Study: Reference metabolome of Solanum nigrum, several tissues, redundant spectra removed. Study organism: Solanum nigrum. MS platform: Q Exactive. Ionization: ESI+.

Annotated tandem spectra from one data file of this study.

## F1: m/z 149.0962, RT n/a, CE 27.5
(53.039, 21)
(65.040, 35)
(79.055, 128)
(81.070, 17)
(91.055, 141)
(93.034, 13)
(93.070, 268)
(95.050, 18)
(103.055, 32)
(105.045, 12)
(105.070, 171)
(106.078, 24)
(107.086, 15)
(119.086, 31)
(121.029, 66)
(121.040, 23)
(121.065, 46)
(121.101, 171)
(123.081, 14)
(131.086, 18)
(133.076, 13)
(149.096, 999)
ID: The ion is C10H13O+.
Annotated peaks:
  53.039 = C4H5+ loss of C6H8O
  65.040 = C5H5+ loss of C5H8O
  79.055 = C6H7+ loss of C4H6O
  81.070 = C6H9+ loss of C4H4O
  91.055 = C7H7+ loss of C3H6O
  93.034 = C6H5O+ loss of C4H8
  93.070 = C7H9+ loss of C3H4O
  95.050 = C6H7O+ loss of C4H6
  103.055 = C8H7+ loss of C2H6O
  105.070 = C8H9+ loss of C2H4O
  107.086 = C8H11+ loss of C2H2O
  119.086 = C9H11+ loss of CH2O
  121.065 = C8H9O+ loss of C2H4
  121.101 = C9H13+ loss of CO
  123.081 = C8H11O+ loss of C2H2
  131.086 = C10H11+ loss of H2O
  149.096 = C10H13O+ precursor

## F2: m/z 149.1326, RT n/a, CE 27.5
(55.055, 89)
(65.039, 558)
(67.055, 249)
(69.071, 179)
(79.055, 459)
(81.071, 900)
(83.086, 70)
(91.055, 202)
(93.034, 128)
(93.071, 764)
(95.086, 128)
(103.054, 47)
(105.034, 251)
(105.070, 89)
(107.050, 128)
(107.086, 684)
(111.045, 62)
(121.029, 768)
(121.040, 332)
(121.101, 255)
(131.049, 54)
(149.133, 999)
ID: The ion is C11H17+.
Annotated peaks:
  55.055 = C4H7+ loss of C7H10
  65.039 = C5H5+ loss of C6H12
  67.055 = C5H7+ loss of C6H10
  69.071 = C5H9+ loss of C6H8
  79.055 = C6H7+ loss of C5H10
  81.071 = C6H9+ loss of C5H8
  83.086 = C6H11+ loss of C5H6
  91.055 = C7H7+ loss of C4H10
  93.071 = C7H9+ loss of C4H8
  95.086 = C7H11+ loss of C4H6
  105.070 = C8H9+ loss of C3H8
  107.086 = C8H11+ loss of C3H6
  121.101 = C9H13+ loss of C2H4
  149.133 = C11H17+ precursor

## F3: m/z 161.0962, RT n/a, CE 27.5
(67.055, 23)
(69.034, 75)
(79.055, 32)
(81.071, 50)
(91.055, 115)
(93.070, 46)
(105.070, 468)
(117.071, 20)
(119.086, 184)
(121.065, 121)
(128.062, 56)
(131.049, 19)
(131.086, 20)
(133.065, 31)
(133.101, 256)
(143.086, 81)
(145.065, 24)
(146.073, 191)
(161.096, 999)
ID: The ion is C11H13O+.
Annotated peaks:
  67.055 = C5H7+ loss of C6H6O
  69.034 = C4H5O+ loss of C7H8
  79.055 = C6H7+ loss of C5H6O
  81.071 = C6H9+ loss of C5H4O
  91.055 = C7H7+ loss of C4H6O
  93.070 = C7H9+ loss of C4H4O
  105.070 = C8H9+ loss of C3H4O
  117.071 = C9H9+ loss of C2H4O
  119.086 = C9H11+ loss of C2H2O
  121.065 = C8H9O+ loss of C3H4
  128.062 = C10H8+•
  131.049 = C9H7O+ loss of C2H6
  131.086 = C10H11+ loss of CH2O
  133.065 = C9H9O+ loss of C2H4
  133.101 = C10H13+ loss of CO
  143.086 = C11H11+ loss of H2O
  145.065 = C10H9O+ loss of CH4
  146.073 = C10H10O+•
  161.096 = C11H13O+ precursor

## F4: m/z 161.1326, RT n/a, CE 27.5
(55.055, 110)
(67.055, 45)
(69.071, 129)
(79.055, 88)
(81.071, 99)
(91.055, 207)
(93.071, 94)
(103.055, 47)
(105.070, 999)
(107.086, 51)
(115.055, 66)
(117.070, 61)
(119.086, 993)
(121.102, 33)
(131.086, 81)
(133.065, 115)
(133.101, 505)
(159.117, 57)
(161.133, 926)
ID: The ion is C12H17+.
Annotated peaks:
  55.055 = C4H7+
  67.055 = C5H7+ loss of C7H10
  69.071 = C5H9+ loss of C7H8
  79.055 = C6H7+ loss of C6H10
  81.071 = C6H9+ loss of C6H8
  91.055 = C7H7+ loss of C5H10
  93.071 = C7H9+ loss of C5H8
  103.055 = C8H7+ loss of C4H10
  105.070 = C8H9+ loss of C4H8
  107.086 = C8H11+ loss of C4H6
  117.070 = C9H9+ loss of C3H8
  119.086 = C9H11+ loss of C3H6
  131.086 = C10H11+ loss of C2H6
  133.101 = C10H13+ loss of C2H4
  161.133 = C12H17+ precursor

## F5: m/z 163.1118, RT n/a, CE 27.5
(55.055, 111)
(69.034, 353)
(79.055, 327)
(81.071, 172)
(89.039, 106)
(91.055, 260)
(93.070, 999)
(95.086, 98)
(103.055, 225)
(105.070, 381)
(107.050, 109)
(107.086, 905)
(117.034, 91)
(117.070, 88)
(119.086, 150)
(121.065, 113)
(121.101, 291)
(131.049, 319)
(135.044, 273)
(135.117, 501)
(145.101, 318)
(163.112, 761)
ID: The ion is C11H15O+.
Annotated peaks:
  55.055 = C4H7+
  69.034 = C4H5O+ loss of C7H10
  79.055 = C6H7+ loss of C5H8O
  81.071 = C6H9+ loss of C5H6O
  89.039 = C7H5+ loss of C4H10O
  91.055 = C7H7+ loss of C4H8O
  93.070 = C7H9+ loss of C4H6O
  95.086 = C7H11+ loss of C4H4O
  103.055 = C8H7+ loss of C3H8O
  105.070 = C8H9+ loss of C3H6O
  107.050 = C7H7O+ loss of C4H8
  107.086 = C8H11+ loss of C3H4O
  117.070 = C9H9+ loss of C2H6O
  119.086 = C9H11+ loss of C2H4O
  121.065 = C8H9O+ loss of C3H6
  121.101 = C9H13+ loss of C2H2O
  135.117 = C10H15+ loss of CO
  145.101 = C11H13+ loss of H2O
  163.112 = C11H15O+ precursor

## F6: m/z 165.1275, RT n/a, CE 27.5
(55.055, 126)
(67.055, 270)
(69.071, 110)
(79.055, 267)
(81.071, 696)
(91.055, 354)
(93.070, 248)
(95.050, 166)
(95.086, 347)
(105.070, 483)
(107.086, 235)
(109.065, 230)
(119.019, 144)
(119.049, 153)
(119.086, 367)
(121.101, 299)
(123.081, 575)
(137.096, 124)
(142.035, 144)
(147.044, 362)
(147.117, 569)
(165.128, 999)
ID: The ion is C11H17O+. Class: Organooxygen compounds.
Annotated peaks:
  55.055 = C4H7+
  67.055 = C5H7+ loss of C6H10O
  69.071 = C5H9+ loss of C6H8O
  79.055 = C6H7+ loss of C5H10O
  81.071 = C6H9+ loss of C5H8O
  91.055 = C7H7+ loss of C4H10O
  93.070 = C7H9+ loss of C4H8O
  95.050 = C6H7O+ loss of C5H10
  95.086 = C7H11+ loss of C4H6O
  105.070 = C8H9+ loss of C3H8O
  107.086 = C8H11+ loss of C3H6O
  109.065 = C7H9O+ loss of C4H8
  119.086 = C9H11+ loss of C2H6O
  121.101 = C9H13+ loss of C2H4O
  123.081 = C8H11O+ loss of C3H6
  137.096 = C9H13O+ loss of C2H4
  147.117 = C11H15+ loss of H2O
  165.128 = C11H17O+ precursor

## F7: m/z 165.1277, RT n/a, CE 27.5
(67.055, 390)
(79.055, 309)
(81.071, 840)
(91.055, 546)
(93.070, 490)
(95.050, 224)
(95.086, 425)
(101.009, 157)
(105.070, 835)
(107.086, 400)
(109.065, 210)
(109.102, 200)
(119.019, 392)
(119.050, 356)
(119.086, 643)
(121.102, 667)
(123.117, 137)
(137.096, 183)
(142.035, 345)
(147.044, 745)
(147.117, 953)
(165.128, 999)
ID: The ion is C11H17O+. Class: Organooxygen compounds.
Annotated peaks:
  67.055 = C5H7+ loss of C6H10O
  79.055 = C6H7+ loss of C5H10O
  81.071 = C6H9+ loss of C5H8O
  91.055 = C7H7+ loss of C4H10O
  93.070 = C7H9+ loss of C4H8O
  95.050 = C6H7O+ loss of C5H10
  95.086 = C7H11+ loss of C4H6O
  105.070 = C8H9+ loss of C3H8O
  107.086 = C8H11+ loss of C3H6O
  109.065 = C7H9O+ loss of C4H8
  109.102 = C8H13+ loss of C3H4O
  119.086 = C9H11+ loss of C2H6O
  121.102 = C9H13+ loss of C2H4O
  123.117 = C9H15+ loss of C2H2O
  137.096 = C9H13O+ loss of C2H4
  147.117 = C11H15+ loss of H2O
  165.128 = C11H17O+ precursor

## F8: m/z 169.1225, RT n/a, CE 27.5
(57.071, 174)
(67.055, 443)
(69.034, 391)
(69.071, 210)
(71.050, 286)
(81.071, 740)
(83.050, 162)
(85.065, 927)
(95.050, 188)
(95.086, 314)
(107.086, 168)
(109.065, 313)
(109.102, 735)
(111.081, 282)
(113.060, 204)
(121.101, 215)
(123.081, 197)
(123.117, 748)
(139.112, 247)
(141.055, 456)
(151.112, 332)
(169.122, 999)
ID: The ion is C10H17O2+.
Annotated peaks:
  57.071 = C4H9+
  67.055 = C5H7+
  69.034 = C4H5O+
  69.071 = C5H9+
  71.050 = C4H7O+ loss of C6H10O
  81.071 = C6H9+ loss of C4H8O2
  83.050 = C5H7O+ loss of C5H10O
  85.065 = C5H9O+ loss of C5H8O
  95.050 = C6H7O+ loss of C4H10O
  95.086 = C7H11+ loss of C3H6O2
  107.086 = C8H11+ loss of C2H6O2
  109.065 = C7H9O+ loss of C3H8O
  109.102 = C8H13+ loss of C2H4O2
  111.081 = C7H11O+ loss of C3H6O
  113.060 = C6H9O2+ loss of C4H8
  121.101 = C9H13+ loss of CH4O2
  123.081 = C8H11O+ loss of C2H6O
  123.117 = C9H15+ loss of CH2O2
  139.112 = C9H15O+ loss of CH2O
  151.112 = C10H15O+ loss of H2O
  169.122 = C10H17O2+ precursor

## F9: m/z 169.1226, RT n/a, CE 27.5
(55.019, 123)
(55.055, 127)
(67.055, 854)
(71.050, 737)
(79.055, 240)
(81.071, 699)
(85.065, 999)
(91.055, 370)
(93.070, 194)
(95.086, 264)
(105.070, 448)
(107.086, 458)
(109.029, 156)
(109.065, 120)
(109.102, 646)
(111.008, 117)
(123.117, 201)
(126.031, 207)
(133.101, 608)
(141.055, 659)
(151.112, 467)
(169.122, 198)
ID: The ion is C10H17O2+.
Annotated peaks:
  55.019 = C3H3O+
  55.055 = C4H7+
  67.055 = C5H7+
  71.050 = C4H7O+ loss of C6H10O
  79.055 = C6H7+ loss of C4H10O2
  81.071 = C6H9+ loss of C4H8O2
  85.065 = C5H9O+ loss of C5H8O
  91.055 = C7H7+ loss of C3H10O2
  93.070 = C7H9+ loss of C3H8O2
  95.086 = C7H11+ loss of C3H6O2
  105.070 = C8H9+ loss of C2H8O2
  107.086 = C8H11+ loss of C2H6O2
  109.065 = C7H9O+ loss of C3H8O
  109.102 = C8H13+ loss of C2H4O2
  123.117 = C9H15+ loss of CH2O2
  133.101 = C10H13+ loss of 2 H2O
  151.112 = C10H15O+ loss of H2O
  169.122 = C10H17O2+ precursor

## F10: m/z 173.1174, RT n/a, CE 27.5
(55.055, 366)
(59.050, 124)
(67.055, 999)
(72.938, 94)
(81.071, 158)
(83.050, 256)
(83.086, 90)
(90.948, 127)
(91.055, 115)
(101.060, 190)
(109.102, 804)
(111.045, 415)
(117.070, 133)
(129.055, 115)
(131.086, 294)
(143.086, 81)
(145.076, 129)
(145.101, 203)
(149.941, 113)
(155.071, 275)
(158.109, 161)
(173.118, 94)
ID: Likely formula C9H16O3 ([M+H]+, ion C9H17O3+).
Annotated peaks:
  55.055 = C4H7+
  59.050 = C3H7O+
  67.055 = C5H7+
  81.071 = C6H9+ loss of C3H8O3
  83.050 = C5H7O+ loss of C4H10O2
  83.086 = C6H11+ loss of C3H6O3
  91.055 = C7H7+ loss of C2H10O3
  101.060 = C5H9O2+ loss of C4H8O
  109.102 = C8H13+ loss of CH2O2 + H2O
  111.045 = C6H7O2+ loss of C3H10O
  129.055 = C6H9O3+ loss of C3H8
  173.118 = C9H17O3+ precursor

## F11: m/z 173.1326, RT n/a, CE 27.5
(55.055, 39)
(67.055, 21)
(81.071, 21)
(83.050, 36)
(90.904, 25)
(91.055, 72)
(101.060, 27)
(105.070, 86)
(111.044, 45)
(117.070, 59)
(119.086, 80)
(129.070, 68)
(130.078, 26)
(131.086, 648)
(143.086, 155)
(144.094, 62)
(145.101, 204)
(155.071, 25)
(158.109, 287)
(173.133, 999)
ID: The ion is C13H17+.
Annotated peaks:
  55.055 = C4H7+
  91.055 = C7H7+ loss of C6H10
  105.070 = C8H9+ loss of C5H8
  117.070 = C9H9+ loss of C4H8
  119.086 = C9H11+ loss of C4H6
  129.070 = C10H9+ loss of C3H8
  131.086 = C10H11+ loss of C3H6
  143.086 = C11H11+ loss of C2H6
  145.101 = C11H13+ loss of C2H4
  158.109 = C12H14+•
  173.133 = C13H17+ precursor

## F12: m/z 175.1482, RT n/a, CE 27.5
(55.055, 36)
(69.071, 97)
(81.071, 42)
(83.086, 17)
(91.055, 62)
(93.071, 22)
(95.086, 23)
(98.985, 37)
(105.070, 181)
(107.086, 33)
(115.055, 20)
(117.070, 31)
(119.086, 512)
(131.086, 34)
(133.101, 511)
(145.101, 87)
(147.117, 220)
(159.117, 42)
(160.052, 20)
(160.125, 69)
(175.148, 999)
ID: The ion is C13H19+.
Annotated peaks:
  55.055 = C4H7+
  69.071 = C5H9+
  81.071 = C6H9+ loss of C7H10
  91.055 = C7H7+ loss of C6H12
  93.071 = C7H9+ loss of C6H10
  95.086 = C7H11+ loss of C6H8
  105.070 = C8H9+ loss of C5H10
  107.086 = C8H11+ loss of C5H8
  117.070 = C9H9+ loss of C4H10
  119.086 = C9H11+ loss of C4H8
  131.086 = C10H11+ loss of C3H8
  133.101 = C10H13+ loss of C3H6
  145.101 = C11H13+ loss of C2H6
  147.117 = C11H15+ loss of C2H4
  159.117 = C12H15+ loss of CH4
  160.125 = C12H16+•
  175.148 = C13H19+ precursor
Candidates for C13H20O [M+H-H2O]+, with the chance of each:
  2,5,5-trimethyl-1,3,6,7-tetrahydronaphthalen-2-ol, CC1(O)CC=C2C(=CCCC2(C)C)C1: 0.12
  CC1=CC2=CC(O)CC(C)(C)C2CC1 (in silico): 0.03
  not listed: 0.85

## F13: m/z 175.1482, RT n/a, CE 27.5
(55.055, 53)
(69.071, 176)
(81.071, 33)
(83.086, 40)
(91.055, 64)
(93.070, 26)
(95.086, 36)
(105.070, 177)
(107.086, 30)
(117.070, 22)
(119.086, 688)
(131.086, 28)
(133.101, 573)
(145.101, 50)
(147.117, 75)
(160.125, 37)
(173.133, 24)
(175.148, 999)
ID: The ion is C13H19+.
Annotated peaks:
  55.055 = C4H7+
  69.071 = C5H9+
  81.071 = C6H9+ loss of C7H10
  83.086 = C6H11+ loss of C7H8
  91.055 = C7H7+ loss of C6H12
  95.086 = C7H11+ loss of C6H8
  105.070 = C8H9+ loss of C5H10
  107.086 = C8H11+ loss of C5H8
  119.086 = C9H11+ loss of C4H8
  131.086 = C10H11+ loss of C3H8
  133.101 = C10H13+ loss of C3H6
  145.101 = C11H13+ loss of C2H6
  147.117 = C11H15+ loss of C2H4
  175.148 = C13H19+ precursor
Candidates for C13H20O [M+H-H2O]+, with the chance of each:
  2,5,5-trimethyl-1,3,6,7-tetrahydronaphthalen-2-ol, CC1(O)CC=C2C(=CCCC2(C)C)C1: 0.12
  CC1=CC2=CC(O)CC(C)(C)C2CC1 (in silico): 0.03
  not listed: 0.85

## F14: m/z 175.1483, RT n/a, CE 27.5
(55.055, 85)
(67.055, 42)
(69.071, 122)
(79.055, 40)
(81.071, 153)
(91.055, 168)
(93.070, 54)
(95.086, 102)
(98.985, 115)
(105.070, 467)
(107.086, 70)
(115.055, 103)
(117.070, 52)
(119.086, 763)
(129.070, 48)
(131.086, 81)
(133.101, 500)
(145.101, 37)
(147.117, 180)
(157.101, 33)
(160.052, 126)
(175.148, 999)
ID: The ion is C13H19+.
Annotated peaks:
  55.055 = C4H7+
  67.055 = C5H7+
  69.071 = C5H9+
  79.055 = C6H7+ loss of C7H12
  81.071 = C6H9+ loss of C7H10
  91.055 = C7H7+ loss of C6H12
  93.070 = C7H9+ loss of C6H10
  95.086 = C7H11+ loss of C6H8
  105.070 = C8H9+ loss of C5H10
  107.086 = C8H11+ loss of C5H8
  117.070 = C9H9+ loss of C4H10
  119.086 = C9H11+ loss of C4H8
  131.086 = C10H11+ loss of C3H8
  133.101 = C10H13+ loss of C3H6
  145.101 = C11H13+ loss of C2H6
  147.117 = C11H15+ loss of C2H4
  175.148 = C13H19+ precursor
Candidates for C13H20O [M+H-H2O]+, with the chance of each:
  2,5,5-trimethyl-1,3,6,7-tetrahydronaphthalen-2-ol, CC1(O)CC=C2C(=CCCC2(C)C)C1: 0.12
  CC1=CC2=CC(O)CC(C)(C)C2CC1 (in silico): 0.03
  not listed: 0.85

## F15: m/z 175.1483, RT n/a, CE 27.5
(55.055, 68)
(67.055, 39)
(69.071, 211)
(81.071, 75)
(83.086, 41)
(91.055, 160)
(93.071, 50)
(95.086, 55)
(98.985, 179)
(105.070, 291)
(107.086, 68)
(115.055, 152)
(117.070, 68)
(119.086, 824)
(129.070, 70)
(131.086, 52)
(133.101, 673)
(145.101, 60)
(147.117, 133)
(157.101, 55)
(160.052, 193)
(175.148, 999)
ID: The ion is C13H19+.
Annotated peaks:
  55.055 = C4H7+
  67.055 = C5H7+
  69.071 = C5H9+
  81.071 = C6H9+ loss of C7H10
  83.086 = C6H11+ loss of C7H8
  91.055 = C7H7+ loss of C6H12
  93.071 = C7H9+ loss of C6H10
  95.086 = C7H11+ loss of C6H8
  105.070 = C8H9+ loss of C5H10
  107.086 = C8H11+ loss of C5H8
  117.070 = C9H9+ loss of C4H10
  119.086 = C9H11+ loss of C4H8
  131.086 = C10H11+ loss of C3H8
  133.101 = C10H13+ loss of C3H6
  145.101 = C11H13+ loss of C2H6
  147.117 = C11H15+ loss of C2H4
  175.148 = C13H19+ precursor
Candidates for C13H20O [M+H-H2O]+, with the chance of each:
  2,5,5-trimethyl-1,3,6,7-tetrahydronaphthalen-2-ol, CC1(O)CC=C2C(=CCCC2(C)C)C1: 0.12
  CC1=CC2=CC(O)CC(C)(C)C2CC1 (in silico): 0.03
  not listed: 0.85

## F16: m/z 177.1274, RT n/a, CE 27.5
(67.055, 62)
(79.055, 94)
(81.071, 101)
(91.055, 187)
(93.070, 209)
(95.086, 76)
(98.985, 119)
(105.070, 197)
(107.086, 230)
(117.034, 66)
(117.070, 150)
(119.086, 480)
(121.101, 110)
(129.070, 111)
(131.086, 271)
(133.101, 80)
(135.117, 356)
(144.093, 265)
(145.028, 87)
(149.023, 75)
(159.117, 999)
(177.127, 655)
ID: The ion is C12H17O+.
Annotated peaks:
  67.055 = C5H7+
  79.055 = C6H7+ loss of C6H10O
  81.071 = C6H9+ loss of C6H8O
  91.055 = C7H7+ loss of C5H10O
  93.070 = C7H9+ loss of C5H8O
  95.086 = C7H11+ loss of C5H6O
  105.070 = C8H9+ loss of C4H8O
  107.086 = C8H11+ loss of C4H6O
  117.070 = C9H9+ loss of C3H8O
  119.086 = C9H11+ loss of C3H6O
  121.101 = C9H13+ loss of C3H4O
  129.070 = C10H9+ loss of C2H8O
  131.086 = C10H11+ loss of C2H6O
  133.101 = C10H13+ loss of C2H4O
  135.117 = C10H15+ loss of C2H2O
  144.093 = C11H12+•
  159.117 = C12H15+ loss of H2O
  177.127 = C12H17O+ precursor

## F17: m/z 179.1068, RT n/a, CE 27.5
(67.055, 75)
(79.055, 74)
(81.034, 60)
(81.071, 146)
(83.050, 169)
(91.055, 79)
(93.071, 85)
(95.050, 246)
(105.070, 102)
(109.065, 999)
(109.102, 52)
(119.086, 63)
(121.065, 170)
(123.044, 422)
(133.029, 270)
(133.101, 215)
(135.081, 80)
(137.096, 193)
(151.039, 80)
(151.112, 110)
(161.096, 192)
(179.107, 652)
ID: Likely formula C11H14O2 ([M+H]+, ion C11H15O2+).
Annotated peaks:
  67.055 = C5H7+
  79.055 = C6H7+
  81.034 = C5H5O+ loss of C6H10O
  81.071 = C6H9+ loss of C5H6O2
  83.050 = C5H7O+ loss of C6H8O
  91.055 = C7H7+ loss of C4H8O2
  93.071 = C7H9+ loss of C4H6O2
  95.050 = C6H7O+ loss of C5H8O
  105.070 = C8H9+ loss of C3H6O2
  109.065 = C7H9O+ loss of C4H6O
  109.102 = C8H13+ loss of C3H2O2
  119.086 = C9H11+ loss of C2H4O2
  121.065 = C8H9O+ loss of C3H6O
  123.044 = C7H7O2+ loss of C4H8
  133.101 = C10H13+ loss of CH2O2
  135.081 = C9H11O+ loss of C2H4O
  137.096 = C9H13O+ loss of C2H2O
  151.112 = C10H15O+ loss of CO
  161.096 = C11H13O+ loss of H2O
  179.107 = C11H15O2+ precursor

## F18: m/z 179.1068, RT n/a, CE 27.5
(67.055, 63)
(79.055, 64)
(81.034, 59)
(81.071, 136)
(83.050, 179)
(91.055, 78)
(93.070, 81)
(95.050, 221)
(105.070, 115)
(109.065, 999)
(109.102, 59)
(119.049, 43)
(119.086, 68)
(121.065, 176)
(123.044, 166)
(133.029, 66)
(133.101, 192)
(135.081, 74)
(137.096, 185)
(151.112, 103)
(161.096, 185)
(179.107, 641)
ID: The ion is C11H15O2+.
Annotated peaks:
  67.055 = C5H7+
  79.055 = C6H7+
  81.034 = C5H5O+ loss of C6H10O
  81.071 = C6H9+ loss of C5H6O2
  83.050 = C5H7O+ loss of C6H8O
  91.055 = C7H7+ loss of C4H8O2
  93.070 = C7H9+ loss of C4H6O2
  95.050 = C6H7O+ loss of C5H8O
  105.070 = C8H9+ loss of C3H6O2
  109.065 = C7H9O+ loss of C4H6O
  109.102 = C8H13+ loss of C3H2O2
  119.049 = C8H7O+ loss of C3H8O
  119.086 = C9H11+ loss of C2H4O2
  121.065 = C8H9O+ loss of C3H6O
  123.044 = C7H7O2+ loss of C4H8
  133.101 = C10H13+ loss of CH2O2
  135.081 = C9H11O+ loss of C2H4O
  137.096 = C9H13O+ loss of C2H2O
  151.112 = C10H15O+ loss of CO
  161.096 = C11H13O+ loss of H2O
  179.107 = C11H15O2+ precursor

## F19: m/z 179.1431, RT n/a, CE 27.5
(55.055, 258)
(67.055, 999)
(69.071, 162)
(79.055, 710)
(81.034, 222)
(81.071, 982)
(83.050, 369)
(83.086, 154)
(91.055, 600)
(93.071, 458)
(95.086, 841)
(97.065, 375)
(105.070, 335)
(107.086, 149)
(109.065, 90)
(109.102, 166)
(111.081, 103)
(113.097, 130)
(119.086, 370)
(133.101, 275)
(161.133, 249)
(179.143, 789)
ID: The ion is C12H19O+.
Annotated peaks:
  55.055 = C4H7+
  67.055 = C5H7+
  69.071 = C5H9+
  79.055 = C6H7+
  81.034 = C5H5O+ loss of C7H14
  81.071 = C6H9+ loss of C6H10O
  83.050 = C5H7O+ loss of C7H12
  83.086 = C6H11+ loss of C6H8O
  91.055 = C7H7+ loss of C5H12O
  93.071 = C7H9+ loss of C5H10O
  95.086 = C7H11+ loss of C5H8O
  97.065 = C6H9O+ loss of C6H10
  105.070 = C8H9+ loss of C4H10O
  107.086 = C8H11+ loss of C4H8O
  109.065 = C7H9O+ loss of C5H10
  109.102 = C8H13+ loss of C4H6O
  111.081 = C7H11O+ loss of C5H8
  113.097 = C7H13O+ loss of C5H6
  119.086 = C9H11+ loss of C3H8O
  133.101 = C10H13+ loss of C2H6O
  161.133 = C12H17+ loss of H2O
  179.143 = C12H19O+ precursor

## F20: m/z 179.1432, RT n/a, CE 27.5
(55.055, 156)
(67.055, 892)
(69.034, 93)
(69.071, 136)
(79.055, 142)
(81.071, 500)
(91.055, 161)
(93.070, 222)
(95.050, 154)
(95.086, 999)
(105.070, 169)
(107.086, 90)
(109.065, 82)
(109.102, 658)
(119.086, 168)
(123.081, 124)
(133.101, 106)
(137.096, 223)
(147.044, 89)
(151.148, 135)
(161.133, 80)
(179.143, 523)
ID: The ion is C12H19O+.
Annotated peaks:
  55.055 = C4H7+
  67.055 = C5H7+
  69.034 = C4H5O+
  69.071 = C5H9+
  79.055 = C6H7+
  81.071 = C6H9+ loss of C6H10O
  91.055 = C7H7+ loss of C5H12O
  93.070 = C7H9+ loss of C5H10O
  95.050 = C6H7O+ loss of C6H12
  95.086 = C7H11+ loss of C5H8O
  105.070 = C8H9+ loss of C4H10O
  107.086 = C8H11+ loss of C4H8O
  109.065 = C7H9O+ loss of C5H10
  109.102 = C8H13+ loss of C4H6O
  119.086 = C9H11+ loss of C3H8O
  123.081 = C8H11O+ loss of C4H8
  133.101 = C10H13+ loss of C2H6O
  137.096 = C9H13O+ loss of C3H6
  151.148 = C11H19+ loss of CO
  161.133 = C12H17+ loss of H2O
  179.143 = C12H19O+ precursor

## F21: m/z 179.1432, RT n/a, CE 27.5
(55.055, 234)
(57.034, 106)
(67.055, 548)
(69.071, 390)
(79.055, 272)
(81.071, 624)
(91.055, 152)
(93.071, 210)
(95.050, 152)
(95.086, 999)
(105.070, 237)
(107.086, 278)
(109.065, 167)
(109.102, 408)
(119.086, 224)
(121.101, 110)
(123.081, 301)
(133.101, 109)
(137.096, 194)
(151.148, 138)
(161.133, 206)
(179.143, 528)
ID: The ion is C12H19O+.
Annotated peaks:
  55.055 = C4H7+
  57.034 = C3H5O+
  67.055 = C5H7+
  69.071 = C5H9+
  79.055 = C6H7+
  81.071 = C6H9+ loss of C6H10O
  91.055 = C7H7+ loss of C5H12O
  93.071 = C7H9+ loss of C5H10O
  95.050 = C6H7O+ loss of C6H12
  95.086 = C7H11+ loss of C5H8O
  105.070 = C8H9+ loss of C4H10O
  107.086 = C8H11+ loss of C4H8O
  109.065 = C7H9O+ loss of C5H10
  109.102 = C8H13+ loss of C4H6O
  119.086 = C9H11+ loss of C3H8O
  121.101 = C9H13+ loss of C3H6O
  123.081 = C8H11O+ loss of C4H8
  133.101 = C10H13+ loss of C2H6O
  137.096 = C9H13O+ loss of C3H6
  151.148 = C11H19+ loss of CO
  161.133 = C12H17+ loss of H2O
  179.143 = C12H19O+ precursor

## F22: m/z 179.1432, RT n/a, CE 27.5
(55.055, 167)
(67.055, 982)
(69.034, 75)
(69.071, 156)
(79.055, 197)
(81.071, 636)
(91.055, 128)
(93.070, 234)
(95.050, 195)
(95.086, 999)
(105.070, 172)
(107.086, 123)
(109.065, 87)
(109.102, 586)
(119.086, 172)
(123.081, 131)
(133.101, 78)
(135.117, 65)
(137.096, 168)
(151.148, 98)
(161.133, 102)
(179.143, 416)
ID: The ion is C12H19O+.
Annotated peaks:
  55.055 = C4H7+
  67.055 = C5H7+
  69.034 = C4H5O+
  69.071 = C5H9+
  79.055 = C6H7+
  81.071 = C6H9+ loss of C6H10O
  91.055 = C7H7+ loss of C5H12O
  93.070 = C7H9+ loss of C5H10O
  95.050 = C6H7O+ loss of C6H12
  95.086 = C7H11+ loss of C5H8O
  105.070 = C8H9+ loss of C4H10O
  107.086 = C8H11+ loss of C4H8O
  109.065 = C7H9O+ loss of C5H10
  109.102 = C8H13+ loss of C4H6O
  119.086 = C9H11+ loss of C3H8O
  123.081 = C8H11O+ loss of C4H8
  133.101 = C10H13+ loss of C2H6O
  135.117 = C10H15+ loss of C2H4O
  137.096 = C9H13O+ loss of C3H6
  151.148 = C11H19+ loss of CO
  161.133 = C12H17+ loss of H2O
  179.143 = C12H19O+ precursor

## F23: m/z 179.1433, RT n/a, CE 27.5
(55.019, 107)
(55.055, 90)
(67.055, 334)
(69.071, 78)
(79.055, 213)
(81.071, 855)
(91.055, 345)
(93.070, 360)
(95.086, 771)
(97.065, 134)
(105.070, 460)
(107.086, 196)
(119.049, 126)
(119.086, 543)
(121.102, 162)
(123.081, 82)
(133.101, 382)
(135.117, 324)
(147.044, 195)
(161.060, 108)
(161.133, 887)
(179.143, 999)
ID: The ion is C12H19O+.
Annotated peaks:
  55.019 = C3H3O+
  55.055 = C4H7+
  67.055 = C5H7+
  69.071 = C5H9+
  79.055 = C6H7+
  81.071 = C6H9+ loss of C6H10O
  91.055 = C7H7+ loss of C5H12O
  93.070 = C7H9+ loss of C5H10O
  95.086 = C7H11+ loss of C5H8O
  97.065 = C6H9O+ loss of C6H10
  105.070 = C8H9+ loss of C4H10O
  107.086 = C8H11+ loss of C4H8O
  119.086 = C9H11+ loss of C3H8O
  121.102 = C9H13+ loss of C3H6O
  123.081 = C8H11O+ loss of C4H8
  133.101 = C10H13+ loss of C2H6O
  135.117 = C10H15+ loss of C2H4O
  161.133 = C12H17+ loss of H2O
  179.143 = C12H19O+ precursor
Candidates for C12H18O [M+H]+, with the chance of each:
  2-(cyclohexen-1-yl)cyclohexan-1-one, O=C1CCCCC1C1=CCCCC1: 0.11
  not listed: 0.89

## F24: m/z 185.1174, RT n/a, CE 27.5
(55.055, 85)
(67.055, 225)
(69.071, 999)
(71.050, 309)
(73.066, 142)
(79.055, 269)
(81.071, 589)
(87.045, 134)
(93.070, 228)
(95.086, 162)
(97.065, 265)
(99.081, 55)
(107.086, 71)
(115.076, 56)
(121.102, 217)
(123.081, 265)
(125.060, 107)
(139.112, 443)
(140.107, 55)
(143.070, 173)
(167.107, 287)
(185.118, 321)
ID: The ion is C10H17O3+.
Annotated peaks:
  55.055 = C4H7+
  67.055 = C5H7+
  69.071 = C5H9+
  71.050 = C4H7O+
  73.066 = C4H9O+
  79.055 = C6H7+
  81.071 = C6H9+
  87.045 = C4H7O2+ loss of C6H10O
  93.070 = C7H9+ loss of C3H8O3
  95.086 = C7H11+ loss of C3H6O3
  97.065 = C6H9O+ loss of C4H8O2
  99.081 = C6H11O+ loss of C4H6O2
  107.086 = C8H11+ loss of C2H6O3
  115.076 = C6H11O2+ loss of C4H6O
  121.102 = C9H13+ loss of CH2O2 + H2O
  123.081 = C8H11O+ loss of C2H6O2
  125.060 = C7H9O2+ loss of C3H8O
  139.112 = C9H15O+ loss of CH2O2
  143.070 = C7H11O3+ loss of C3H6
  167.107 = C10H15O2+ loss of H2O
  185.118 = C10H17O3+ precursor

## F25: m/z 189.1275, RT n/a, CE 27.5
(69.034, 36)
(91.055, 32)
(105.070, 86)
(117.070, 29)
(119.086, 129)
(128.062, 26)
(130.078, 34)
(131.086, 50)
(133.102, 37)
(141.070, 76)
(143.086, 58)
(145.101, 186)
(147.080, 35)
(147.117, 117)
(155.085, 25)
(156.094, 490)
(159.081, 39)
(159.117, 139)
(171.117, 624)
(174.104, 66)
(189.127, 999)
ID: The ion is C13H17O+.
Annotated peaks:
  69.034 = C4H5O+
  91.055 = C7H7+ loss of C6H10O
  105.070 = C8H9+ loss of C5H8O
  117.070 = C9H9+ loss of C4H8O
  119.086 = C9H11+ loss of C4H6O
  131.086 = C10H11+ loss of C3H6O
  133.102 = C10H13+ loss of C3H4O
  141.070 = C11H9+ loss of C2H8O
  143.086 = C11H11+ loss of C2H6O
  145.101 = C11H13+ loss of C2H4O
  147.080 = C10H11O+ loss of C3H6
  147.117 = C11H15+ loss of C2H2O
  156.094 = C12H12+•
  159.081 = C11H11O+ loss of C2H6
  159.117 = C12H15+ loss of CH2O
  171.117 = C13H15+ loss of H2O
  174.104 = C12H14O+•
  189.127 = C13H17O+ precursor
